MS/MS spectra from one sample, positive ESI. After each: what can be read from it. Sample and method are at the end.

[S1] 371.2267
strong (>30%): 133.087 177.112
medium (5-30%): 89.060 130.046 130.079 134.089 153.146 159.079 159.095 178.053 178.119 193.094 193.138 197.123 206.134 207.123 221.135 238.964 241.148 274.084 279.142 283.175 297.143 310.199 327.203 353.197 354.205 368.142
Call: Composition C16H35O9+; not identified further. RT 2.4 min.

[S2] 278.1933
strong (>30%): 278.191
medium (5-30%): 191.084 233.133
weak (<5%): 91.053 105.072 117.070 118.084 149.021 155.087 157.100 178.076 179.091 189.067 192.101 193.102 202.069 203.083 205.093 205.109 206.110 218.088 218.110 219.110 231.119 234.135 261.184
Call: Composition C20H24N+; not identified further. Likely class: Dibenzocycloheptenes. RT 4.1 min.

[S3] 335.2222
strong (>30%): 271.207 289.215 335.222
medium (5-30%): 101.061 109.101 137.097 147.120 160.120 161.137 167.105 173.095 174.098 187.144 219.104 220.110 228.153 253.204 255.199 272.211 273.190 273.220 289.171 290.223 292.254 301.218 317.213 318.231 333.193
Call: C20H31O4+; most likely C20H30O4 as [M+H]+. No structure assigned. RT 4.7 min.

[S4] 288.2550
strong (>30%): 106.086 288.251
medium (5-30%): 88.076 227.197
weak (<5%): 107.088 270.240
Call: Lauryl diethanolamide, CCCCCCCCCCCC(=O)N(CCO)CCO or a close isomer (C16H33NO3, [M+H]+). Likely class: Fatty Acyls. RT 5.3 min.
Chance of each structure for C16H33NO3 [M+H]+: Lauryl diethanolamide, CCCCCCCCCCCC(=O)N(CCO)CCO: 16%; not listed: 84%

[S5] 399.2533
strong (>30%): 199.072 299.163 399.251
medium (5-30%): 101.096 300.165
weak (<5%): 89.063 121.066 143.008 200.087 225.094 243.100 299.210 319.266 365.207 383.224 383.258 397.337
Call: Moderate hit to Tri(butoxyethyl)phosphate, CCCCOCCOP(=O)(OCCOCCCC)OCCOCCCC; C18H39O7P as [M+H]+. The formula is firmer than the structure. Ambiguous: CCCCOC(C)OP(=O)(OC(C)OCCCC)OC(C)OCCCC fits too. RT 6.2 min.

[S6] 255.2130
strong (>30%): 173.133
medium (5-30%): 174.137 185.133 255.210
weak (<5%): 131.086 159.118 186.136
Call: Composition C19H27+; not identified further. RT 6.5 min.
Chance of each structure: C=C1CCCC2(C)c3ccc(C(C)C)cc3CCC12 as [M+H]+: 30%; 18-Norabieta-8,11,13-trien-4-ol, CC(C)c1ccc2c(c1)CCC1C(C)(O)CCCC21C as [M+H-H2O]+: 28%; C=C1CCC(C)C2c3ccc(C(C)C)cc3CCC12 as [M+H]+: 6%; CC1=CCC2(C)c3ccc(C(C)C)cc3CCC2C1 as [M+H]+: 5%; not listed: 31%

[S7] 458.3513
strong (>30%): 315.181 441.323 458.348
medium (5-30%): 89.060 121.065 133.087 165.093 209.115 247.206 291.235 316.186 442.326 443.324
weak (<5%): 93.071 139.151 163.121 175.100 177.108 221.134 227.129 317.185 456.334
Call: C25H48NO6+; most likely C25H44O6 as [M+NH4]+. No structure assigned. Likely class: Benzene and substituted derivatives. RT 6.5 min.
Chance of each structure for C25H44O6 [M+NH4]+: CCCCCCC(C)(C)c1ccc(OCCOCCOCCOCCOCCO)cc1: 50%; CCCCCCCCCc1ccc(OCCOCCOCCOCCOCCO)cc1: 6%; CCC(C)CCC(CC)c1ccc(OCCOCCOCCOCCOCCO)cc1: 4%; CCCCCC(C)(CC)c1ccc(OCCOCCOCCOCCOCCO)cc1: 4%; not listed: 36%

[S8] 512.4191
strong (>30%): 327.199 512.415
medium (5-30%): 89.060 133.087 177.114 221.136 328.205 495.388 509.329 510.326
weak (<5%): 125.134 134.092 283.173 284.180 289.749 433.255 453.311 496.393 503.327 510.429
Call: C26H58NO8+; most likely C26H54O8 as [M+NH4]+. No structure assigned. Likely class: Organooxygen compounds. RT 6.6 min.
Chance of each structure for C26H54O8 [M+NH4]+: Dodecylheptaglycol, CCCCCCCCCCCCOCCOCCOCCOCCOCCOCCOCCO: 18%; CCCCCCCCCCC(C)OCCOCCOCCOCCOCCOCCOCCO (in silico): 7%; CCCCCCCC(CCCC)OCCOCCOCCOCCOCCOCCOCCO: 6%; not listed: 69%

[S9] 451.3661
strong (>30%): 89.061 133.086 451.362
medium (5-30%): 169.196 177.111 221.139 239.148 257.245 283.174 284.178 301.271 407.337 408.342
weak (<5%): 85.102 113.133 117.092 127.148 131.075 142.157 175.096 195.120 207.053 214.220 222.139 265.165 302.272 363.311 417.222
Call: C24H51O7+; most likely C24H50O7 as [M+H]+. No structure assigned. Likely class: Organooxygen compounds. RT 6.7 min.
Chance of each structure for C24H50O7 [M+H]+: Hexaethylene glycol monododecyl ether, CCCCCCCCCCCCOCCOCCOCCOCCOCCOCCO: 46%; not listed: 54%

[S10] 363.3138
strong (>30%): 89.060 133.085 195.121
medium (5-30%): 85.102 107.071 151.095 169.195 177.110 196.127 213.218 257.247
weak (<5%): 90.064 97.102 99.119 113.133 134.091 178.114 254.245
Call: Level 3: C20H42O5 | [M+H]+ | 3,6,9,12-Tetraoxatetracosan-1-ol or isomer | CCCCCCCCCCCCOCCOCCOCCOCCO Chain isomers are possible. RT 6.7 min.

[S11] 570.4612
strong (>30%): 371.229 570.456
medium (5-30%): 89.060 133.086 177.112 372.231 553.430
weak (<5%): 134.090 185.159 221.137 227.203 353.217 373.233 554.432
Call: C29H64NO9+; most likely C29H60O9 as [M+NH4]+. No structure assigned. RT 6.9 min.
Chance of each structure for C29H60O9 [M+NH4]+: CCCCCCCCCCCC(C)OCCOCCOCCOCCOCCOCCOCCOCCO: 23%; CCCCCCCCCCCCCOCCOCCOCCOCCOCCOCCOCCOCCO: 6%; CCCCCCC(CCCCCC)OCCOCCOCCOCCOCCOCCOCCOCCO (in silico): 3%; not listed: 68%

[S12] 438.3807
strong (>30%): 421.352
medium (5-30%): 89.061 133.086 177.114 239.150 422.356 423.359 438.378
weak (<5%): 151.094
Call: C23H52NO6+; most likely C23H48O6 as [M+NH4]+. No structure assigned. Likely class: Organooxygen compounds. RT 7.1 min.
Chance of each structure for C23H48O6 [M+NH4]+: 2-[2-[2-[2-(2-tridecoxyethoxy)ethoxy]ethoxy]ethoxy]ethanol, CCCCCCCCCCCCCOCCOCCOCCOCCOCCO: 37%; CCCCCCCCCCC(C)COCCOCCOCCOCCOCCO (in silico): 3%; not listed: 60%

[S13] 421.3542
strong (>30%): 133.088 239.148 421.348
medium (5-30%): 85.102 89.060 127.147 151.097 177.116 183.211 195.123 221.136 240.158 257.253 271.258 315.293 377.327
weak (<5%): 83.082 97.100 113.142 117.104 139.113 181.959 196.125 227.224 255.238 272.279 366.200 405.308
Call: C23H49O6+; most likely C23H48O6 as [M+H]+. No structure assigned. Likely class: Organooxygen compounds. RT 7.1 min.
Chance of each structure for C23H48O6 [M+H]+: 2-[2-[2-[2-(2-tridecoxyethoxy)ethoxy]ethoxy]ethoxy]ethanol, CCCCCCCCCCCCCOCCOCCOCCOCCOCCO: 46%; CC(C)CC(C)CC(C)CC(C)COCCOCCOCCOCCOCCO: 4%; CC(C)CC(C)CCCC(C)CCOCCOCCOCCOCCOCCO: 3%; not listed: 47%

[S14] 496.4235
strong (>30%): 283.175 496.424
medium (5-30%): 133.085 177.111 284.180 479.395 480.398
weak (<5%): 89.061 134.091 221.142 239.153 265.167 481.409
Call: C26H58NO7+; most likely C26H54O7 as [M+NH4]+. No structure assigned. RT 7.3 min.
Chance of each structure for C26H54O7 [M+NH4]+: 3,6,9,12,15,18-Hexaoxadotriacontan-1-ol, CCCCCCCCCCCCCCOCCOCCOCCOCCOCCOCCO: 28%; CCCCCCCCCCCCC(C)OCCOCCOCCOCCOCCOCCO (in silico): 5%; not listed: 67%

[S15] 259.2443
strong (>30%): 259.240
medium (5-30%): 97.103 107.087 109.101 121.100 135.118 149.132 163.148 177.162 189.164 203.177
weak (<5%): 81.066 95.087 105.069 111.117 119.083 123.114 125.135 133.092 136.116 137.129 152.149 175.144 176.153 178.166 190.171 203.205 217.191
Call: Composition C19H31+; not identified further. RT 7.3 min.

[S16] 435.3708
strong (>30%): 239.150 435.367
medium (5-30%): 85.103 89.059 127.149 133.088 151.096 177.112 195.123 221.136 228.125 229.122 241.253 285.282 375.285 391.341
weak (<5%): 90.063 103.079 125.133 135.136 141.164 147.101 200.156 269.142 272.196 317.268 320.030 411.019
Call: C24H51O6+; most likely C24H50O6 as [M+H]+. No structure assigned. Likely class: Organooxygen compounds. RT 7.4 min.
Chance of each structure for C24H50O6 [M+H]+: CCCCCCCCCCCCCCOCCOCCOCCOCCOCCO: 47%; not listed: 53%

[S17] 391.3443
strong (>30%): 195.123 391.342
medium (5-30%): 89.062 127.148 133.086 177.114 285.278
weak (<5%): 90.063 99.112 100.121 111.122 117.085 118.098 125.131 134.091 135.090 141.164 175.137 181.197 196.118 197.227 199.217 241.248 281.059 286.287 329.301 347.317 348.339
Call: C22H47O5+; most likely C22H46O5 as [M+H]+. No structure assigned. Likely class: Organooxygen compounds. RT 7.4 min.
Chance of each structure for C22H46O5 [M+H]+: 2-[2-[2-(2-tetradecoxyethoxy)ethoxy]ethoxy]ethanol, CCCCCCCCCCCCCCOCCOCCOCCOCCO: 48%; not listed: 52%

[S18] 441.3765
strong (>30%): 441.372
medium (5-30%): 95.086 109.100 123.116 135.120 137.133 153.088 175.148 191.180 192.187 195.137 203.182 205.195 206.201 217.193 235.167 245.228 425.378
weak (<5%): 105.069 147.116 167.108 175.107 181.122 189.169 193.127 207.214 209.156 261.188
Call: Composition C30H49O2+; not identified further. RT 7.5 min.

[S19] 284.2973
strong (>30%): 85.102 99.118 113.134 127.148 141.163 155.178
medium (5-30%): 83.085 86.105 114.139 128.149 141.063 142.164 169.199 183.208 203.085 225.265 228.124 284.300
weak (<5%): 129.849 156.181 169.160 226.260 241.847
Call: Composition C18H38NO+; not identified further. RT 8.0 min.

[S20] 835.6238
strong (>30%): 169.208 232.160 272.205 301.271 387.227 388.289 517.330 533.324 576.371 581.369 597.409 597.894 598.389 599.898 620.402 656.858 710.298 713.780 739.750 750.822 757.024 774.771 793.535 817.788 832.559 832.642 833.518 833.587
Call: Not annotated. RT 8.3 min.

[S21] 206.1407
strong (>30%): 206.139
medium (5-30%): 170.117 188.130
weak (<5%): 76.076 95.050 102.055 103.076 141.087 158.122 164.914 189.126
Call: C9H19NO4, [M+H]+: Dexpanthenol or an isomer (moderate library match). CC(C)(CO)C(O)C(=O)NCCCO. RT 8.6 min.

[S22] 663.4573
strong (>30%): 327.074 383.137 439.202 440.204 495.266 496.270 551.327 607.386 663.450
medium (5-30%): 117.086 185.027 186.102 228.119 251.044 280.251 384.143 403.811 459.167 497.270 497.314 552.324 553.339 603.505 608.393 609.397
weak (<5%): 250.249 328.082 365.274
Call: Putatively Tris(2,4-di-tert-butylphenyl)phosphate (C42H63O4P, [M+H]+): c1(C(C)(C)C)ccc(OP(=O)(Oc2ccc(C(C)(C)C)cc2C(C)(C)C)Oc2ccc(C(C)(C)C)cc2C(C)(C)C)c(C(C)(C)C)c1. RT 9.5 min.

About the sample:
Organism or sample type: Homo sapiens
Acquired on: maXis
Study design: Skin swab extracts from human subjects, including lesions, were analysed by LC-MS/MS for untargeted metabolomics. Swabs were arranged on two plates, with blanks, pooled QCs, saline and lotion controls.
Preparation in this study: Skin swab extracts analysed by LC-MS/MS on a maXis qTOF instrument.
This injection: material: skin swab extract
Project: skin swabs
